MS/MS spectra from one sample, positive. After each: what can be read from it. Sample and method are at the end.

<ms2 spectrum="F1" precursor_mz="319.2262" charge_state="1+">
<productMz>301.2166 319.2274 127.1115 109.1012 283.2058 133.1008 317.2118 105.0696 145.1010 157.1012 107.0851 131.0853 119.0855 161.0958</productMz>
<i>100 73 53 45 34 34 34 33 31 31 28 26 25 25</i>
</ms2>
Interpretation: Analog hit: 8-hydroxy-11-(hydroxymethyl)-1,5,11-trimethyltricyclo[6.2.1.02,6]undec-2-en-9-one | CC1CC=C2C1CC1(O)C(=O)CC2(C)C1(C)CO | [M+H]+ | delta +68.0626 | +C5H8. Likely C20H30O3, observed as [M+H]+. The scaffold is a hypothesis. RT 6.7 min.
Peaks: 319.2274 precursor | 301.2166 C20H29O2+ loss of H2O | 283.2058 C20H27O+ loss of 2 H2O | 161.0958 C11H13O+ | 119.0855 C9H11+ | 109.1012 C8H13+ | 107.0851 C8H11+ | 105.0696 C8H9+

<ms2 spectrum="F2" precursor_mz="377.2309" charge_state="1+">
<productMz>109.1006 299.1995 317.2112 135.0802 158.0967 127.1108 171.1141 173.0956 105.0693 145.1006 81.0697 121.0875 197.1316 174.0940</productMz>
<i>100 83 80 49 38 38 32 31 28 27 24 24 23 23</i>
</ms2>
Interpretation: The ion is C22H33O5+. (p = 1.00). RT 6.4 min.
Peaks: 317.2112 C20H29O3+ loss of C2H4O2 | 299.1995 C20H27O2+ loss of C2H6O3 | 173.0956 C12H13O+ | 135.0802 C9H11O+ | 109.1006 C8H13+ | 105.0693 C8H9+ | 81.0697 C6H9+

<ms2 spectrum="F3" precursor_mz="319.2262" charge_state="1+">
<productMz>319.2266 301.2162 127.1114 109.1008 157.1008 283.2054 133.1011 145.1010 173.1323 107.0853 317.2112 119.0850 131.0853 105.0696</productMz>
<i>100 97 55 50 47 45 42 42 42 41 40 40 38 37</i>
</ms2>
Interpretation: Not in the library, but it fragments like pregnenolone (CC(=O)C1CCC2C3CC=C4CC(O)CCC4(C)C3CCC12C) offset by +1.9793 = +O -CH2. Formula C20H30O3, [M+H]+. The link is tentative. RT 6.5 min.
Peaks: 319.2266 precursor | 301.2162 C20H29O2+ loss of H2O | 283.2054 C20H27O+ loss of 2 H2O | 119.0850 C9H11+ | 109.1008 C8H13+ | 107.0853 C8H11+ | 105.0696 C8H9+

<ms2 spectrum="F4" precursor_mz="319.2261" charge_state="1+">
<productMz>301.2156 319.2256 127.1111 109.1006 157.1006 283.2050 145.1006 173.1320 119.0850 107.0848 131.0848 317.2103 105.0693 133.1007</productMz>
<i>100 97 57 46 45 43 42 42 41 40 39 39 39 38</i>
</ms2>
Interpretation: Level 3: related to the [M+H]+ ion of 8-hydroxy-11-(hydroxymethyl)-1,5,11-trimethyltricyclo[6.2.1.02,6]undec-2-en-9-one, CC1CC=C2C1CC1(O)C(=O)CC2(C)C1(C)CO, with +C5H8 (+68.0626 Da). So [M+H]+ of C20H30O3. The link is tentative. RT 6.4 min.
Peaks: 319.2256 precursor | 301.2156 C20H29O2+ loss of H2O | 283.2050 C20H27O+ loss of 2 H2O | 119.0850 C9H11+ | 109.1006 C8H13+ | 107.0848 C8H11+ | 105.0693 C8H9+

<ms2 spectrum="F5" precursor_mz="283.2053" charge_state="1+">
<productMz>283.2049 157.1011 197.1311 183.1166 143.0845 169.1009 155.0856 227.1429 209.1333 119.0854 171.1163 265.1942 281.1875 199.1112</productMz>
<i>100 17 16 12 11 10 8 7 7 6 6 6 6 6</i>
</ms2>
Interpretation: The ion is C20H27O+. (p = 0.99). RT 6.4 min.
Peaks: 283.2049 precursor | 265.1942 C20H25+ loss of H2O | 227.1429 C16H19O+ loss of C4H8 | 199.1112 C14H15O+ loss of C6H12 | 155.0856 C12H11+ | 119.0854 C9H11+

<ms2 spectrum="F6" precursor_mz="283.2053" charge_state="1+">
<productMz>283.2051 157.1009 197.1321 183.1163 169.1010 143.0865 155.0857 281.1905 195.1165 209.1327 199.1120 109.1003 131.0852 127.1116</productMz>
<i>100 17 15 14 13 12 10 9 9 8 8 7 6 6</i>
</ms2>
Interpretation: The ion is C20H27O+. (p = 0.99). RT 6.3 min.
Peaks: 283.2051 precursor | 209.1327 C16H17+ loss of C4H10O | 199.1120 C14H15O+ loss of C6H12 | 195.1165 C15H15+ loss of C5H12O | 155.0857 C12H11+ | 109.1003 C8H13+

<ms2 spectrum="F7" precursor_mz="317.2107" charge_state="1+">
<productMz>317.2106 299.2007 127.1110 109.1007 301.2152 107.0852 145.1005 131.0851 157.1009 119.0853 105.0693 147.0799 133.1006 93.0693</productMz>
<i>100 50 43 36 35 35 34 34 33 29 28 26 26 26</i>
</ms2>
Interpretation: The ion is C20H29O3+. (p = 1.00). RT 6.1 min.
Peaks: 317.2106 precursor | 299.2007 C20H27O2+ loss of H2O | 147.0799 C10H11O+ | 119.0853 C9H11+ | 109.1007 C8H13+ | 107.0852 C8H11+ | 105.0693 C8H9+ | 93.0693 C7H9+

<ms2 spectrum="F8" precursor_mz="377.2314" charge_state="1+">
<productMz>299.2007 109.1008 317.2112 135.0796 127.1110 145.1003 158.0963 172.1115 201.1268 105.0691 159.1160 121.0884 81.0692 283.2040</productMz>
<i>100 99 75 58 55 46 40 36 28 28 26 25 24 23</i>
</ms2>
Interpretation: The ion is C22H33O5+. (p = 1.00). RT 6.4 min.
Peaks: 317.2112 C20H29O3+ loss of C2H4O2 | 299.2007 C20H27O2+ loss of C2H6O3 | 283.2040 C20H27O+ loss of C2H6O4 | 201.1268 C14H17O+ | 135.0796 C9H11O+ | 109.1008 C8H13+ | 105.0691 C8H9+ | 81.0692 C6H9+

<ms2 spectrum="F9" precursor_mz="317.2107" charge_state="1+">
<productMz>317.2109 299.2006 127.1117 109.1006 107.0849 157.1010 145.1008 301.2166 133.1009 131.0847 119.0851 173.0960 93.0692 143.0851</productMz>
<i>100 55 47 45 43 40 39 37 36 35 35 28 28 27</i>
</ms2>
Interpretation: The ion is C20H29O3+. (p = 0.99). RT 5.8 min.
Peaks: 317.2109 precursor | 299.2006 C20H27O2+ loss of H2O | 173.0960 C12H13O+ | 119.0851 C9H11+ | 109.1006 C8H13+ | 107.0849 C8H11+ | 93.0692 C7H9+

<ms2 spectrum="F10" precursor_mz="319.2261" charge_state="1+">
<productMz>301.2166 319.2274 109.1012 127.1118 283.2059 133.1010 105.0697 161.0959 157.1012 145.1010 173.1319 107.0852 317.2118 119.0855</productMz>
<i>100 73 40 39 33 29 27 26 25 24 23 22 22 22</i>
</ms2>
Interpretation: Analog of 15-deoxy-PGJ2 (CCCCCC=CC=C1C(=O)C=CC1CC=CCCCC(=O)O); mass difference +2.0157, +H2. Ion C20H31O3+, neutral C20H30O3. The scaffold is a hypothesis. RT 6.7 min.
Peaks: 319.2274 precursor | 301.2166 C20H29O2+ loss of H2O | 283.2059 C20H27O+ loss of 2 H2O | 161.0959 C11H13O+ | 119.0855 C9H11+ | 109.1012 C8H13+ | 107.0852 C8H11+ | 105.0697 C8H9+

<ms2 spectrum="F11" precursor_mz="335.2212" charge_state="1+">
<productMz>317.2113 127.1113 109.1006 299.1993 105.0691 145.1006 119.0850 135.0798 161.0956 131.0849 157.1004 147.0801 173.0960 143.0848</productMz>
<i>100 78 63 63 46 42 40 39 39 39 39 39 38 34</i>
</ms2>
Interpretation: The ion is C20H31O4+. (p = 1.00). RT 5.9 min.
Peaks: 317.2113 C20H29O3+ loss of H2O | 299.1993 C20H27O2+ loss of 2 H2O | 173.0960 C12H13O+ | 161.0956 C11H13O+ | 147.0801 C10H11O+ | 135.0798 C9H11O+ | 119.0850 C9H11+ | 109.1006 C8H13+ | 105.0691 C8H9+

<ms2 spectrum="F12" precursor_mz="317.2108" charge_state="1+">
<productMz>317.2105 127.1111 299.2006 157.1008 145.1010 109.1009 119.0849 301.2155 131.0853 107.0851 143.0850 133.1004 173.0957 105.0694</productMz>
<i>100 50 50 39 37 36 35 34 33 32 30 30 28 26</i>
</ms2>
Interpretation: The ion is C20H29O3+. (p = 0.99). RT 6.0 min.
Peaks: 317.2105 precursor | 299.2006 C20H27O2+ loss of H2O | 173.0957 C12H13O+ | 119.0849 C9H11+ | 109.1009 C8H13+ | 107.0851 C8H11+ | 105.0694 C8H9+

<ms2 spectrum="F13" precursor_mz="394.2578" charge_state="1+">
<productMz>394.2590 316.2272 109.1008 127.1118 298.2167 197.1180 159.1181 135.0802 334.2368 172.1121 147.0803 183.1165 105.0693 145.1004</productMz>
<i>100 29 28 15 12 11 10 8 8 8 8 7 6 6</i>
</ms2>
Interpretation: The ion is C22H36NO5+. (p = 0.98). RT 5.7 min.
Peaks: 394.2590 precursor | 334.2368 C20H32NO3+ loss of C2H4O2 | 316.2272 C20H30NO2+ loss of C2H6O3 | 298.2167 C20H28NO+ loss of C2H8O4 | 172.1121 C12H14N+ | 147.0803 C10H11O+ | 135.0802 C9H11O+ | 109.1008 C8H13+ | 105.0693 C8H9+

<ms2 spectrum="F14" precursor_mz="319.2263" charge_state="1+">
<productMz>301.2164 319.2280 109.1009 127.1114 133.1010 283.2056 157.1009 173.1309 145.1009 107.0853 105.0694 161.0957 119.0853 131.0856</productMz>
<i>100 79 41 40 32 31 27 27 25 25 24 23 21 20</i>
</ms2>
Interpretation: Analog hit: FA 18:2;O3 | [M+H-2H2O]+ | delta +26.0157 | +C2H2. Ion formula C20H31O3+. Treat the relationship as a lead only. RT 6.7 min.
Peaks: 319.2280 precursor | 301.2164 C20H29O2+ loss of H2O | 283.2056 C20H27O+ loss of 2 H2O | 161.0957 C11H13O+ | 119.0853 C9H11+ | 109.1009 C8H13+ | 107.0853 C8H11+ | 105.0694 C8H9+

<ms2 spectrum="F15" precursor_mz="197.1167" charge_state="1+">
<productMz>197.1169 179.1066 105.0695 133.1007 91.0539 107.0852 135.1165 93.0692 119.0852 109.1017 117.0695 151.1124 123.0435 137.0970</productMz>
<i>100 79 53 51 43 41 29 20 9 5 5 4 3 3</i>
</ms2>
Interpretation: C11H16O3, [M+H]+: Loliolide or an isomer (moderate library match). CC1(C)CC(O)CC2(C)OC(=O)C=C12. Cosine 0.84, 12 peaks. RT 5.6 min.
Peaks: 179.1066 C11H15O2+ loss of H2O | 151.1124 C10H15O+ loss of CH2O2 | 135.1165 C10H15+ loss of CH2O3 | 123.0435 C7H7O2+ loss of C4H10O | 119.0852 C9H11+ loss of C2H6O3 | 109.1017 C8H13+ loss of C3H4O3 | 107.0852 C8H11+ loss of C3H6O3 | 105.0695 C8H9+ loss of C3H8O3 | 93.0692 C7H9+ | 91.0539 C7H7+

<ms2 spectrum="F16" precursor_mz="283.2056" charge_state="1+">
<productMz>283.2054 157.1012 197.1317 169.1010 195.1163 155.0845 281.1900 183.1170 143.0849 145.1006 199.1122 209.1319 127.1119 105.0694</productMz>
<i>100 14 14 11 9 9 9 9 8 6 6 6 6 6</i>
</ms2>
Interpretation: The ion is C20H27O+. (p = 0.99). RT 6.6 min.
Peaks: 283.2054 precursor | 209.1319 C16H17+ loss of C4H10O | 199.1122 C14H15O+ loss of C6H12 | 195.1163 C15H15+ loss of C5H12O | 155.0845 C12H11+ | 105.0694 C8H9+

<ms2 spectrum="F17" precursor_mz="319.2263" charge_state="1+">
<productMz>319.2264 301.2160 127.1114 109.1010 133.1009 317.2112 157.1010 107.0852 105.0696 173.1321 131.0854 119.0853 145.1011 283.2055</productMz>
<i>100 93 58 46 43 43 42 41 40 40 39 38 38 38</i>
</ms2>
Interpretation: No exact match. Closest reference: 8-hydroxy-11-(hydroxymethyl)-1,5,11-trimethyltricyclo[6.2.1.02,6]undec-2-en-9-one, CC1CC=C2C1CC1(O)C(=O)CC2(C)C1(C)CO ([M+H]+ 251.1642), shifted by +68.0626 (+C5H8). Likely C20H30O3, observed as [M+H]+. The formula is firmer than the structure. RT 6.5 min.
Peaks: 319.2264 precursor | 301.2160 C20H29O2+ loss of H2O | 283.2055 C20H27O+ loss of 2 H2O | 119.0853 C9H11+ | 109.1010 C8H13+ | 107.0852 C8H11+ | 105.0696 C8H9+

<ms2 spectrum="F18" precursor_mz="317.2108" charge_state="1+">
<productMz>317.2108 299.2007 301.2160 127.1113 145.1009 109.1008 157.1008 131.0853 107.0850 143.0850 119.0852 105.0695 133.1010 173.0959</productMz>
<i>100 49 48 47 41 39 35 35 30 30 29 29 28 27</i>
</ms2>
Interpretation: The ion is C20H29O3+. (p = 1.00). RT 6.6 min.
Peaks: 317.2108 precursor | 299.2007 C20H27O2+ loss of H2O | 173.0959 C12H13O+ | 119.0852 C9H11+ | 109.1008 C8H13+ | 107.0850 C8H11+ | 105.0695 C8H9+

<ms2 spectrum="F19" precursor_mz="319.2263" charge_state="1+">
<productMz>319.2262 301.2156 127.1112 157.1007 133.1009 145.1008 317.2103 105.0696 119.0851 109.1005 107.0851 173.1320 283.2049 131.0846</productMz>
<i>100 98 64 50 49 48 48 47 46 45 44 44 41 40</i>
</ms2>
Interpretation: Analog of 15-deoxy-PGJ2 (CCCCCC=CC=C1C(=O)C=CC1CC=CCCCC(=O)O); mass difference +2.0157, +H2. That gives C20H30O3 ([M+H]+). Treat the relationship as a lead only. RT 6.2 min.
Peaks: 319.2262 precursor | 301.2156 C20H29O2+ loss of H2O | 283.2049 C20H27O+ loss of 2 H2O | 119.0851 C9H11+ | 109.1005 C8H13+ | 107.0851 C8H11+ | 105.0696 C8H9+

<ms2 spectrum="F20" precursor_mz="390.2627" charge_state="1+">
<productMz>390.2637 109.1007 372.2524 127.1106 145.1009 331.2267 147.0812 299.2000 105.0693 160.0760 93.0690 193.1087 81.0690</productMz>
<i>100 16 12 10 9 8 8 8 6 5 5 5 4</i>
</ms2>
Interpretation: The ion is C23H36NO4+. (p = 1.00). RT 6.6 min.
Peaks: 390.2637 precursor | 372.2524 C23H34NO3+ loss of H2O | 331.2267 C21H31O3+ loss of C2H5NO | 299.2000 C20H27O2+ loss of C3H9NO2 | 193.1087 C11H15NO2+• | 160.0760 C10H10NO+ | 109.1007 C8H13+ | 105.0693 C8H9+ | 93.0690 C7H9+ | 81.0690 C6H9+

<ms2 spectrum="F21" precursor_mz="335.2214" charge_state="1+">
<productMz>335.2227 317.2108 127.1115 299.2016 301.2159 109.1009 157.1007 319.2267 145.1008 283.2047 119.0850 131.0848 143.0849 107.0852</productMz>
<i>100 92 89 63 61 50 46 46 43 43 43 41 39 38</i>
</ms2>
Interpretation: The ion is C20H31O4+. (p = 1.00). RT 6.2 min.
Peaks: 335.2227 precursor | 317.2108 C20H29O3+ loss of H2O | 119.0850 C9H11+ | 109.1009 C8H13+ | 107.0852 C8H11+

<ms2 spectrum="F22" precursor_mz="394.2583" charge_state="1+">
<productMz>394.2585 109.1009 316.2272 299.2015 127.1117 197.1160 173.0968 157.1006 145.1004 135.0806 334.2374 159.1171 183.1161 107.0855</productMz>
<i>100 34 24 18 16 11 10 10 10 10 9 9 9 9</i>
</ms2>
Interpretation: The ion is C22H36NO5+. (p = 0.98). RT 5.7 min.
Peaks: 394.2585 precursor | 334.2374 C20H32NO3+ loss of C2H4O2 | 316.2272 C20H30NO2+ loss of C2H6O3 | 135.0806 C9H11O+ | 109.1009 C8H13+ | 107.0855 C8H11+

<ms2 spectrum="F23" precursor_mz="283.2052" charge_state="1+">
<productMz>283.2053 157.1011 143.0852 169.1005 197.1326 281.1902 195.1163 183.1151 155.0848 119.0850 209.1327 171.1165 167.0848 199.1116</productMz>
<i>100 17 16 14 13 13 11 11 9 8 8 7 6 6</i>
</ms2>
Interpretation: The ion is C20H27O+. (p = 0.99). RT 6.6 min.
Peaks: 283.2053 precursor | 209.1327 C16H17+ loss of C4H10O | 199.1116 C14H15O+ loss of C6H12 | 195.1163 C15H15+ loss of C5H12O | 167.0848 C13H11+ | 155.0848 C12H11+ | 119.0850 C9H11+

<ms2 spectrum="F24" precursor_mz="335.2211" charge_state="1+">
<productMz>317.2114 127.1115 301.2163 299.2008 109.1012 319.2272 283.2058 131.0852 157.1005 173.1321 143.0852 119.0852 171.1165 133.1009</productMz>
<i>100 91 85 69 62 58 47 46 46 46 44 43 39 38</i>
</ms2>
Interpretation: The ion is C20H31O4+. (p = 1.00). RT 6.2 min.
Peaks: 317.2114 C20H29O3+ loss of H2O | 299.2008 C20H27O2+ loss of 2 H2O | 119.0852 C9H11+ | 109.1012 C8H13+

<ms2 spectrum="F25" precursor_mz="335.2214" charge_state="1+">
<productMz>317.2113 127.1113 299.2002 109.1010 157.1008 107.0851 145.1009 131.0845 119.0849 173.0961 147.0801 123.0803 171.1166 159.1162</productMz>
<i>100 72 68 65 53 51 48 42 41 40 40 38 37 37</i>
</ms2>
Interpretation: The ion is C20H31O4+. (p = 1.00). RT 6.0 min.
Peaks: 317.2113 C20H29O3+ loss of H2O | 299.2002 C20H27O2+ loss of 2 H2O | 173.0961 C12H13O+ | 147.0801 C10H11O+ | 123.0803 C8H11O+ | 119.0849 C9H11+ | 109.1010 C8H13+ | 107.0851 C8H11+

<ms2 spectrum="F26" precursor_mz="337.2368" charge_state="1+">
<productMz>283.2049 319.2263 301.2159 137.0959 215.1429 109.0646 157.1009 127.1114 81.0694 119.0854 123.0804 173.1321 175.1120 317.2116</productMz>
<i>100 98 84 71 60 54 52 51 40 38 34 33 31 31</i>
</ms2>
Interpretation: C20H33O4+; most likely C20H32O4 as [M+H]+. No structure assigned. (p = 0.77). RT 6.3 min.
Peaks: 319.2263 C20H31O3+ loss of H2O | 301.2159 C20H29O2+ loss of 2 H2O | 283.2049 C20H27O+ loss of 3 H2O | 175.1120 C12H15O+ | 137.0959 C9H13O+ | 123.0804 C8H11O+ | 119.0854 C9H11+ | 109.0646 C7H9O+ | 81.0694 C6H9+

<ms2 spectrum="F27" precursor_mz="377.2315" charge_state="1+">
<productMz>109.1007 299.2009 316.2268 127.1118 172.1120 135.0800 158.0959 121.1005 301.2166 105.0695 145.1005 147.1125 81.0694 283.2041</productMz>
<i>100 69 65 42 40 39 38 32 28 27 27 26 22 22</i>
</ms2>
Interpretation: The ion is C22H33O5+. (p = 1.00). RT 6.4 min.
Peaks: 301.2166 C20H29O2+ loss of C2H4O3 | 299.2009 C20H27O2+ loss of C2H6O3 | 283.2041 C20H27O+ loss of C2H6O4 | 135.0800 C9H11O+ | 109.1007 C8H13+ | 105.0695 C8H9+ | 81.0694 C6H9+

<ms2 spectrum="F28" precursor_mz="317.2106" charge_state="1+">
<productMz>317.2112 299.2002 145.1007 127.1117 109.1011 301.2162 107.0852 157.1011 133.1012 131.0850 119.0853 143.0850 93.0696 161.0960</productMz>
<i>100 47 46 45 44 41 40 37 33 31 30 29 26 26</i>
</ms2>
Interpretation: The ion is C20H29O3+. (p = 1.00). RT 5.8 min.
Peaks: 317.2112 precursor | 299.2002 C20H27O2+ loss of H2O | 161.0960 C11H13O+ | 119.0853 C9H11+ | 109.1011 C8H13+ | 107.0852 C8H11+ | 93.0696 C7H9+

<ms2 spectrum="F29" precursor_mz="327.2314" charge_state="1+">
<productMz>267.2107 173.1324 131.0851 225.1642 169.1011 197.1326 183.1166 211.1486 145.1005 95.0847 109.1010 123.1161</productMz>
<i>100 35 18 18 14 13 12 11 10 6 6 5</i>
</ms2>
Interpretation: The ion is C22H31O2+. (p = 1.00). RT 5.8 min.
Peaks: 267.2107 C20H27+ loss of C2H4O2 | 225.1642 C17H21+ | 123.1161 C9H15+ | 109.1010 C8H13+ | 95.0847 C7H11+

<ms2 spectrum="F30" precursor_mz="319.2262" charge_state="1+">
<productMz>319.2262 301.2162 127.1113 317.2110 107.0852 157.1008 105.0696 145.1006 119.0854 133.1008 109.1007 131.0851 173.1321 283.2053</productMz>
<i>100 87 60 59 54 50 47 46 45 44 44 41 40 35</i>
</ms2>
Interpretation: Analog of pregnenolone (CC(=O)C1CCC2C3CC=C4CC(O)CCC4(C)C3CCC12C); mass difference +1.9793, +O -CH2. Ion C20H31O3+, neutral C20H30O3. Treat the relationship as a lead only. Co-elutes with F24, which gives this ion as a fragment: possibly formed in the source. RT 6.2 min.
Peaks: 319.2262 precursor | 301.2162 C20H29O2+ loss of H2O | 283.2053 C20H27O+ loss of 2 H2O | 119.0854 C9H11+ | 109.1007 C8H13+ | 107.0852 C8H11+ | 105.0696 C8H9+

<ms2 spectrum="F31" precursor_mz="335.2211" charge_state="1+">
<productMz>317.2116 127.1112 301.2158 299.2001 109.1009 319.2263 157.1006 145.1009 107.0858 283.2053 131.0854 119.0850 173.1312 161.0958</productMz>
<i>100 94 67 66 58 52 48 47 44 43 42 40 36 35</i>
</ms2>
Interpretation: The ion is C20H31O4+. (p = 1.00). RT 6.2 min.
Peaks: 317.2116 C20H29O3+ loss of H2O | 299.2001 C20H27O2+ loss of 2 H2O | 161.0958 C11H13O+ | 119.0850 C9H11+ | 109.1009 C8H13+ | 107.0858 C8H11+

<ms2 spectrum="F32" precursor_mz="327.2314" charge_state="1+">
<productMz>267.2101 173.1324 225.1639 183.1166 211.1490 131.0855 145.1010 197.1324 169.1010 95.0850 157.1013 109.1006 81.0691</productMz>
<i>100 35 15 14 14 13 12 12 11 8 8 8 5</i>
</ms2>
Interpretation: The ion is C22H31O2+. (p = 1.00). RT 5.8 min.
Peaks: 267.2101 C20H27+ loss of C2H4O2 | 225.1639 C17H21+ | 109.1006 C8H13+ | 95.0850 C7H11+ | 81.0691 C6H9+

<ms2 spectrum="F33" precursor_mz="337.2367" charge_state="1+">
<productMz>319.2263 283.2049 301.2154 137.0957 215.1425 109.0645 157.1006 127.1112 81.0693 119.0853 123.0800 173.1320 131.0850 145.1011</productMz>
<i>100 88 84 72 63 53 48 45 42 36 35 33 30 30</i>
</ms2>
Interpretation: C20H33O4+; most likely C20H32O4 as [M+H]+. No structure assigned. (p = 0.77). RT 6.4 min.
Peaks: 319.2263 C20H31O3+ loss of H2O | 301.2154 C20H29O2+ loss of 2 H2O | 283.2049 C20H27O+ loss of 3 H2O | 137.0957 C9H13O+ | 123.0800 C8H11O+ | 119.0853 C9H11+ | 109.0645 C7H9O+ | 81.0693 C6H9+

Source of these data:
Sample origin: Dictyota pinnatifida
Mass spectrometer: impact II
Preparation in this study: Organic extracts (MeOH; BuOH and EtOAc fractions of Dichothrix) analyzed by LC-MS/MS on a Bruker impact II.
Dataset: Sea Urchin Feeding studies
